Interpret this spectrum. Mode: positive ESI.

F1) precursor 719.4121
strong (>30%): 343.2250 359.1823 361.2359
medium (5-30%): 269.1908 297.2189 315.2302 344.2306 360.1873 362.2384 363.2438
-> No annotation. RT = 4.6 min

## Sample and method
Organism or sample type: Homo sapiens
Acquired on: maXis impact HD
Extract: 90% ethanol-water
Method: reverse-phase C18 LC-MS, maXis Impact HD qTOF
Material: stool (fecal swab)
Data set: American Gut Phase 1 - Metabolomics
